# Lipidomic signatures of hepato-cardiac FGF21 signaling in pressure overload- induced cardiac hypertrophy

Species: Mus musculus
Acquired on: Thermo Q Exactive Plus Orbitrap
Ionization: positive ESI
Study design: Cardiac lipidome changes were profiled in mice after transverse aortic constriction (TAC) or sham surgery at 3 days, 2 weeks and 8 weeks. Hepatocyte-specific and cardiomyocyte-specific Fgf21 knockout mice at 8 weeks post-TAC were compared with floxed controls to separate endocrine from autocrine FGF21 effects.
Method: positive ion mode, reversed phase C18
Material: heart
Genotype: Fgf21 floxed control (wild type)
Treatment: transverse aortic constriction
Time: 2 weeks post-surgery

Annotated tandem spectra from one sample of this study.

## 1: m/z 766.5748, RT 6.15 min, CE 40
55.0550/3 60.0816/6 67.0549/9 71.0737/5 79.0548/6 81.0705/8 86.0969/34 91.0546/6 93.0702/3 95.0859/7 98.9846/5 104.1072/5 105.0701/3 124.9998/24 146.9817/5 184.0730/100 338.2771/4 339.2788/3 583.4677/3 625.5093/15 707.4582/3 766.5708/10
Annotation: Composition C44H81NO7P+; not identified further. Likely class: Glycerophospholipids. Estimated probability 0.99.
Peaks: 60.0816 = C3H10N+ | 67.0549 = C5H7+ | 79.0548 = C6H7+ | 81.0705 = C6H9+ | 86.0969 = C5H12N+ | 91.0546 = C7H7+ | 95.0859 = C7H11+ | 98.9846 = H4O4P+ | 104.1072 = C5H14NO+ | 124.9998 = C2H6O4P+ | 766.5708 = C44H81NO7P+ precursor

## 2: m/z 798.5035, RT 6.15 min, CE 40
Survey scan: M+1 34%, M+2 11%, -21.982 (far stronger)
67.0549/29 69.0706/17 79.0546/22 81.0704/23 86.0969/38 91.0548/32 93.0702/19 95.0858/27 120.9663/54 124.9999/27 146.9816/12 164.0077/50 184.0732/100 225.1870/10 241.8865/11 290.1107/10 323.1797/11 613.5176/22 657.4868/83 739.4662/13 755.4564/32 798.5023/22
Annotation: Composition C44H74NNaO8P+; not identified further. Likely class: Glycerophospholipids. Another ion of the same compound would help confirm this. Estimated probability 0.96.
Peaks: 67.0549 = C5H7+ | 69.0706 = C5H9+ | 79.0546 = C6H7+ | 81.0704 = C6H9+ | 86.0969 = C5H12N+ | 91.0548 = C7H7+ | 93.0702 = C7H9+ | 95.0858 = C7H11+ | 146.9816 = C2H5NaO4P+ | 164.0077 = C6H5NaO4+• | 225.1870 = C14H25O2+ | 657.4868 = C42H66NaO4+ | 739.4662 = C42H69NaO7P+ | 755.4564 = C41H67NNaO8P+• | 798.5023 = C44H74NNaO8P+ precursor

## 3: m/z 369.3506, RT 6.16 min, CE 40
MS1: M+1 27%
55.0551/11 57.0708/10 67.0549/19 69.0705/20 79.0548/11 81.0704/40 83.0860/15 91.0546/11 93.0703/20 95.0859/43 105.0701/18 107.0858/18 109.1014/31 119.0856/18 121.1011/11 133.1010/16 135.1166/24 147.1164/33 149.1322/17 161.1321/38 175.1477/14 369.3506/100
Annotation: Composition C27H45+; not identified further. Likely class: Steroids and steroid derivatives. Estimated probability 1.00.
Peaks: 55.0551 = C4H7+ | 57.0708 = C4H9+ | 67.0549 = C5H7+ | 69.0705 = C5H9+ | 79.0548 = C6H7+ | 81.0704 = C6H9+ | 83.0860 = C6H11+ | 91.0546 = C7H7+ | 93.0703 = C7H9+ | 95.0859 = C7H11+ | 105.0701 = C8H9+ | 107.0858 = C8H11+ | 109.1014 = C8H13+ | 119.0856 = C9H11+ | 121.1011 = C9H13+ | 133.1010 = C10H13+ | 135.1166 = C10H15+ | 147.1164 = C11H15+ | 149.1322 = C11H17+ | 161.1321 = C12H17+ | 175.1477 = C13H19+ | 369.3506 = C27H45+ precursor

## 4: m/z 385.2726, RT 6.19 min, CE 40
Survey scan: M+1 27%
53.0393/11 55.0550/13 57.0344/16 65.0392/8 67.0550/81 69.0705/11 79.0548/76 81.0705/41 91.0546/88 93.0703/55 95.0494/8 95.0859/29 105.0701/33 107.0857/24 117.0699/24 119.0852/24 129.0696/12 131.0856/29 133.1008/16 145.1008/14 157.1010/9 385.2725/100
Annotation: Composition C25H37O3+; not identified further. Estimated probability 0.99.
Peaks: 53.0393 = C4H5+ | 55.0550 = C4H7+ | 57.0344 = C3H5O+ | 65.0392 = C5H5+ | 67.0550 = C5H7+ | 69.0705 = C5H9+ | 79.0548 = C6H7+ | 81.0705 = C6H9+ | 91.0546 = C7H7+ | 93.0703 = C7H9+ | 95.0494 = C6H7O+ | 95.0859 = C7H11+ | 105.0701 = C8H9+ | 107.0857 = C8H11+ | 117.0699 = C9H9+ | 119.0852 = C9H11+ | 129.0696 = C10H9+ | 131.0856 = C10H11+ | 133.1008 = C10H13+ | 145.1008 = C11H13+ | 157.1010 = C12H13+ | 385.2725 = C25H37O3+ precursor

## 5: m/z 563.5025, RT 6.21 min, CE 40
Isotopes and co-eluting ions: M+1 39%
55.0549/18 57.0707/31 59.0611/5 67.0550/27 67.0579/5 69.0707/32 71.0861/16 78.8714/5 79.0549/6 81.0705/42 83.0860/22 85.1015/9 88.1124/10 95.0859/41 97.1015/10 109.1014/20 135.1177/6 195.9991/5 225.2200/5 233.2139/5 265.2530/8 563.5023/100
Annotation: C36H67O4+; most likely C36H68O5 as [M+H-H2O]+. No structure assigned. Likely class: Glycerolipids. Estimated probability 0.93.
Peaks: 55.0549 = C4H7+ | 57.0707 = C4H9+ | 67.0550 = C5H7+ | 69.0707 = C5H9+ | 71.0861 = C5H11+ | 79.0549 = C6H7+ | 81.0705 = C6H9+ | 83.0860 = C6H11+ | 85.1015 = C6H13+ | 95.0859 = C7H11+ | 97.1015 = C7H13+ | 109.1014 = C8H13+ | 135.1177 = C10H15+ | 265.2530 = C18H33O+ | 563.5023 = C36H67O4+ precursor

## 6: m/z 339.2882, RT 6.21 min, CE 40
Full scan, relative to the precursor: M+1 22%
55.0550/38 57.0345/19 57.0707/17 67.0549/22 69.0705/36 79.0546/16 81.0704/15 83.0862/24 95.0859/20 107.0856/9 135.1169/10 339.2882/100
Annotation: Composition C21H39O3+; not identified further. Likely class: Glycerolipids. Estimated probability 1.00.
Peaks: 55.0550 = C4H7+ | 57.0345 = C3H5O+ | 57.0707 = C4H9+ | 67.0549 = C5H7+ | 69.0705 = C5H9+ | 79.0546 = C6H7+ | 81.0704 = C6H9+ | 83.0862 = C6H11+ | 95.0859 = C7H11+ | 107.0856 = C8H11+ | 135.1169 = C10H15+ | 339.2882 = C21H39O3+ precursor

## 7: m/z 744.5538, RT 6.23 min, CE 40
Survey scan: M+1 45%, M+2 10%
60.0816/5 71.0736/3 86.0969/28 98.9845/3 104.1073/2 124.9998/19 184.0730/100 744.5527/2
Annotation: Composition C41H79NO8P+; not identified further. Likely class: Glycerophospholipids. Estimated probability 0.99.
Peaks: 60.0816 = C3H10N+ | 86.0969 = C5H12N+ | 124.9998 = C2H6O4P+ | 744.5527 = C41H79NO8P+ precursor

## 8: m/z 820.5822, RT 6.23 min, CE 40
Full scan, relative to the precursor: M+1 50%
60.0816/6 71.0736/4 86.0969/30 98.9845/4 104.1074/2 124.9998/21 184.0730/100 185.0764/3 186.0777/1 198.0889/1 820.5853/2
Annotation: Composition C47H83NO8P+; not identified further. Likely class: Glycerophospholipids. Estimated probability 0.99.
Peaks: 60.0816 = C3H10N+ | 86.0969 = C5H12N+ | 124.9998 = C2H6O4P+ | 820.5853 = C47H83NO8P+ precursor

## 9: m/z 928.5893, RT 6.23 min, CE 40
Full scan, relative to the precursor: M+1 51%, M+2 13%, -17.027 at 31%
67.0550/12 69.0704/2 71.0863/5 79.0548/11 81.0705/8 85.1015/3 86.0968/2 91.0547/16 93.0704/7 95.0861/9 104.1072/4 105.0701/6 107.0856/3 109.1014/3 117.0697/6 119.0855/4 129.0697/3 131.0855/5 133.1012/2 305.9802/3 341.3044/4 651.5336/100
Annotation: [M+NH4]+ of PI 40:6, C49H83O13P (rule-based lipid annotation). Only the total of carbons and double bonds is known.
Peaks: 67.0550 = C5H7+ | 71.0863 = C5H11+ | 79.0548 = C6H7+ | 81.0705 = C6H9+ | 91.0547 = C7H7+ | 93.0704 = C7H9+ | 95.0861 = C7H11+ | 105.0701 = C8H9+ | 117.0697 = C9H9+ | 131.0855 = C10H11+ | 341.3044 = C21H41O3+

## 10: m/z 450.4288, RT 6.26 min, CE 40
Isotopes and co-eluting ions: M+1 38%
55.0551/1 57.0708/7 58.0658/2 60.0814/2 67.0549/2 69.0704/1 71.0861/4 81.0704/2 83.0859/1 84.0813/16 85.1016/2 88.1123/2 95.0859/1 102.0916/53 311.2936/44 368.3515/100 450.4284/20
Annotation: Composition C29H56NO2+; not identified further. Estimated probability 0.97.
Peaks: 57.0708 = C4H9+ | 71.0861 = C5H11+ | 84.0813 = C5H10N+ | 102.0916 = C5H12NO+ | 311.2936 = C20H39O2+ | 368.3515 = C23H46NO2+ | 450.4284 = C29H56NO2+ precursor

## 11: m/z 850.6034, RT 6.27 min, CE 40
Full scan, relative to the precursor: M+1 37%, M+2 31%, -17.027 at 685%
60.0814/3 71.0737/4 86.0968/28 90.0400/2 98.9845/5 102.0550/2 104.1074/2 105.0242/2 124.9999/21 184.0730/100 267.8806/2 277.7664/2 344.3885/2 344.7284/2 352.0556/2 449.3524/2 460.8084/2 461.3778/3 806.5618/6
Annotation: Unknown.

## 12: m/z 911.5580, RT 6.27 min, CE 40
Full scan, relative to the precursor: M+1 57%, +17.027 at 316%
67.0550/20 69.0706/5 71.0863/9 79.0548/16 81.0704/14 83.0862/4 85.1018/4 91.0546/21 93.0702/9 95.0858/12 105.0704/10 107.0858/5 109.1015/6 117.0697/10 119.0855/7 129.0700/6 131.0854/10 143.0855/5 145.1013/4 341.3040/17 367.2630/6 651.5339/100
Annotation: [M+H]+ of PI 40:6, C49H83O13P. Estimated probability 0.96.
Peaks: 67.0550 = C5H7+ | 69.0706 = C5H9+ | 71.0863 = C5H11+ | 79.0548 = C6H7+ | 81.0704 = C6H9+ | 83.0862 = C6H11+ | 85.1018 = C6H13+ | 91.0546 = C7H7+ | 93.0702 = C7H9+ | 95.0858 = C7H11+ | 105.0704 = C8H9+ | 107.0858 = C8H11+ | 109.1015 = C8H13+ | 117.0697 = C9H9+ | 119.0855 = C9H11+ | 129.0700 = C10H9+ | 131.0854 = C10H11+ | 143.0855 = C11H11+ | 145.1013 = C11H13+ | 341.3040 = C21H41O3+

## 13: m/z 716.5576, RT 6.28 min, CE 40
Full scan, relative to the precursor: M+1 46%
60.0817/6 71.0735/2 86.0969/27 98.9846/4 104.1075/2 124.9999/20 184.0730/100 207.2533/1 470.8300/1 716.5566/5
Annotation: [M+H]+ of PC O-32:2, C40H78NO7P (rule-based lipid annotation).
Peaks: 60.0817 = C3H10N+ | 86.0969 = C5H12N+ | 98.9846 = H4O4P+ | 124.9999 = C2H6O4P+ | 716.5566 = C40H79NO7P+ precursor

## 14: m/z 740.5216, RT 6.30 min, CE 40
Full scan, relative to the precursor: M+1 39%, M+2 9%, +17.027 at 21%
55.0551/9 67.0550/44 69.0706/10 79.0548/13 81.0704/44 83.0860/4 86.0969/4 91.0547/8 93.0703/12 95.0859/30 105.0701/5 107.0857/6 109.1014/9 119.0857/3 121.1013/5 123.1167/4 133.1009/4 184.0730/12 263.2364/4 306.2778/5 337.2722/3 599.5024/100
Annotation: Composition C41H75NO8P+; not identified further. Likely class: Glycerophospholipids. Estimated probability 0.99.
Peaks: 55.0551 = C4H7+ | 67.0550 = C5H7+ | 69.0706 = C5H9+ | 79.0548 = C6H7+ | 81.0704 = C6H9+ | 91.0547 = C7H7+ | 93.0703 = C7H9+ | 95.0859 = C7H11+ | 105.0701 = C8H9+ | 107.0857 = C8H11+ | 109.1014 = C8H13+ | 121.1013 = C9H13+ | 133.1009 = C10H13+ | 263.2364 = C18H31O+ | 599.5024 = C39H67O4+

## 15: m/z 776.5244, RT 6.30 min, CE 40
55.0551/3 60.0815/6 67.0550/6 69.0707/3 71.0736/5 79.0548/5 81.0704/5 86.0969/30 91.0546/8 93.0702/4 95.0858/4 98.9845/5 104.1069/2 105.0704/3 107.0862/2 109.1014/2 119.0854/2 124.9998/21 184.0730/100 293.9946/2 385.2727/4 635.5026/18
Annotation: Composition C44H75NO8P+; not identified further. Likely class: Glycerophospholipids. Estimated probability 0.97.
Peaks: 60.0815 = C3H10N+ | 67.0550 = C5H7+ | 79.0548 = C6H7+ | 81.0704 = C6H9+ | 86.0969 = C5H12N+ | 91.0546 = C7H7+ | 93.0702 = C7H9+ | 95.0858 = C7H11+ | 98.9845 = H4O4P+ | 124.9998 = C2H6O4P+

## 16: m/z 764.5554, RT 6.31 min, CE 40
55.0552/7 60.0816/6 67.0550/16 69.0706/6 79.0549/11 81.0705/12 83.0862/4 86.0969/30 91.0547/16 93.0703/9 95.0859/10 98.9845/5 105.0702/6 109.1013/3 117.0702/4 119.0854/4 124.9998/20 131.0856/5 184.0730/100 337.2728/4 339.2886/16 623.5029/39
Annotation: C44H79NO7P+; most likely C44H78NO7P as [M+H]+. No structure assigned. Estimated probability 0.93.
Peaks: 55.0552 = C4H7+ | 60.0816 = C3H10N+ | 67.0550 = C5H7+ | 69.0706 = C5H9+ | 79.0549 = C6H7+ | 81.0705 = C6H9+ | 83.0862 = C6H11+ | 86.0969 = C5H12N+ | 91.0547 = C7H7+ | 93.0703 = C7H9+ | 95.0859 = C7H11+ | 98.9845 = H4O4P+ | 105.0702 = C8H9+ | 117.0702 = C9H9+ | 124.9998 = C2H6O4P+ | 131.0856 = C10H11+ | 339.2886 = C21H39O3+

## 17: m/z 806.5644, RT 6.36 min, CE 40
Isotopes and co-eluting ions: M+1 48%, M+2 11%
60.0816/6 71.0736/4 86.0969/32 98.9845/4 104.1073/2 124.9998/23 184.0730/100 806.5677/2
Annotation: Level 3: PC 38:6 | C46H80NO8P | [M+H]+. Sum composition; the individual chains are not resolved.
Peaks: 60.0816 = C3H10N+ | 86.0969 = C5H12N+ | 98.9845 = H4O4P+ | 124.9998 = C2H6O4P+ | 806.5677 = C46H81NO8P+ precursor

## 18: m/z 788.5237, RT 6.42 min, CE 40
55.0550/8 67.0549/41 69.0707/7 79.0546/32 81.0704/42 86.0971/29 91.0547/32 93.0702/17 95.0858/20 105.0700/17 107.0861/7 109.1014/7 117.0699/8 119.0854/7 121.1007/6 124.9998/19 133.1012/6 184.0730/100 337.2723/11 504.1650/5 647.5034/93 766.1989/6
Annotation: Composition C45H75NO8P+; not identified further. Estimated probability 1.00.
Peaks: 55.0550 = C4H7+ | 67.0549 = C5H7+ | 69.0707 = C5H9+ | 79.0546 = C6H7+ | 81.0704 = C6H9+ | 86.0971 = C5H12N+ | 91.0547 = C7H7+ | 93.0702 = C7H9+ | 95.0858 = C7H11+ | 105.0700 = C8H9+ | 107.0861 = C8H11+ | 109.1014 = C8H13+ | 117.0699 = C9H9+ | 119.0854 = C9H11+ | 121.1007 = C9H13+ | 124.9998 = C2H6O4P+ | 133.1012 = C10H13+

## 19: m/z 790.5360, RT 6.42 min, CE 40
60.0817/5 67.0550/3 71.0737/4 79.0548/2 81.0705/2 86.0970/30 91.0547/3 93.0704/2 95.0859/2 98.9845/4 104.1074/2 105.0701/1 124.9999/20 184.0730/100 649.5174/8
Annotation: Composition C45H77NO8P+; not identified further. Likely class: Glycerophospholipids. Estimated probability 1.00.
Peaks: 60.0817 = C3H10N+ | 86.0970 = C5H12N+ | 124.9999 = C2H6O4P+

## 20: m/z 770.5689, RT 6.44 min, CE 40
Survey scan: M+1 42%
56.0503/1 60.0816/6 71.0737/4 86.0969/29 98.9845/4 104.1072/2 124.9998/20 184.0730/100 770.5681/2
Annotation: Composition C43H81NO8P+; not identified further. Likely class: Glycerophospholipids. Estimated probability 1.00.
Peaks: 60.0816 = C3H10N+ | 86.0969 = C5H12N+ | 98.9845 = H4O4P+ | 124.9998 = C2H6O4P+ | 770.5681 = C43H81NO8P+ precursor

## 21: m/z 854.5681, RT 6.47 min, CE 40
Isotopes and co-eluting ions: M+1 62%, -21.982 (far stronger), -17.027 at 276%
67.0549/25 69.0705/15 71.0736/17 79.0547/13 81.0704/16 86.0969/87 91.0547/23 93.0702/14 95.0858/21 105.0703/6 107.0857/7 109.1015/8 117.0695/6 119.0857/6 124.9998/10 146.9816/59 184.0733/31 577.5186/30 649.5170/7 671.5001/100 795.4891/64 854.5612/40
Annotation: C48H82NNaO8P+; most likely C48H82NO8P as [M+Na]+. No structure assigned. Likely class: Glycerophospholipids. Estimated probability 0.91.
Peaks: 67.0549 = C5H7+ | 69.0705 = C5H9+ | 79.0547 = C6H7+ | 81.0704 = C6H9+ | 86.0969 = C5H12N+ | 91.0547 = C7H7+ | 93.0702 = C7H9+ | 95.0858 = C7H11+ | 105.0703 = C8H9+ | 107.0857 = C8H11+ | 109.1015 = C8H13+ | 117.0695 = C9H9+ | 119.0857 = C9H11+ | 146.9816 = C2H5NaO4P+ | 854.5612 = C48H82NNaO8P+ precursor

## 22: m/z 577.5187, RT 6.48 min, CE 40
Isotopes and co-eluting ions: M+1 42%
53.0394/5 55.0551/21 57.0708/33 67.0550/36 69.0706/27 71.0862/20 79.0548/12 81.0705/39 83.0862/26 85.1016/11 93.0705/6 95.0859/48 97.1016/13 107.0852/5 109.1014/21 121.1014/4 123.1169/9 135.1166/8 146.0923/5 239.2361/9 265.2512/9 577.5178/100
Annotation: Composition C37H69O4+; not identified further. Likely class: Glycerolipids. Estimated probability 1.00.
Peaks: 53.0394 = C4H5+ | 55.0551 = C4H7+ | 57.0708 = C4H9+ | 67.0550 = C5H7+ | 69.0706 = C5H9+ | 71.0862 = C5H11+ | 79.0548 = C6H7+ | 81.0705 = C6H9+ | 83.0862 = C6H11+ | 85.1016 = C6H13+ | 93.0705 = C7H9+ | 95.0859 = C7H11+ | 97.1016 = C7H13+ | 107.0852 = C8H11+ | 109.1014 = C8H13+ | 121.1014 = C9H13+ | 123.1169 = C9H15+ | 135.1166 = C10H15+ | 577.5178 = C37H69O4+ precursor

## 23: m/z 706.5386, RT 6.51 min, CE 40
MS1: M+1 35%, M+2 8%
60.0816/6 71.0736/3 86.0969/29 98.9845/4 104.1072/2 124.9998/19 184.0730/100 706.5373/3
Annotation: Lipid: PC 30:0 (C38H76NO8P, [M+H]+).
Peaks: 60.0816 = C3H10N+ | 86.0969 = C5H12N+ | 124.9998 = C2H6O4P+ | 706.5373 = C38H77NO8P+ precursor

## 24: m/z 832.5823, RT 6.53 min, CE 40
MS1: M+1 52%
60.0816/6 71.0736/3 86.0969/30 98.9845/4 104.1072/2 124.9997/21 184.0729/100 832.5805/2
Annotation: phosphatidylcholine; PC 40:7; C48H82NO8P; [M+H]+.
Peaks: 60.0816 = C3H10N+ | 86.0969 = C5H12N+ | 124.9997 = C2H6O4P+ | 832.5805 = C48H83NO8P+ precursor

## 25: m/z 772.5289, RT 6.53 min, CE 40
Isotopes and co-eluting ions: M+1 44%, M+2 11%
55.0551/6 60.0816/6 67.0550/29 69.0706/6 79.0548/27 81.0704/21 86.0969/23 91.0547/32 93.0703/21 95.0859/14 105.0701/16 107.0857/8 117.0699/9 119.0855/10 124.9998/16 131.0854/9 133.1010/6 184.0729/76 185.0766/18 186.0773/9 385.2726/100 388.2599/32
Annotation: Composition C45H75NO7P+; not identified further. Likely class: Glycerophospholipids. Estimated probability 0.99.
Peaks: 55.0551 = C4H7+ | 60.0816 = C3H10N+ | 67.0550 = C5H7+ | 69.0706 = C5H9+ | 79.0548 = C6H7+ | 81.0704 = C6H9+ | 86.0969 = C5H12N+ | 91.0547 = C7H7+ | 93.0703 = C7H9+ | 95.0859 = C7H11+ | 105.0701 = C8H9+ | 107.0857 = C8H11+ | 117.0699 = C9H9+ | 119.0855 = C9H11+ | 124.9998 = C2H6O4P+ | 131.0854 = C10H11+ | 133.1010 = C10H13+ | 388.2599 = C20H39NO4P+
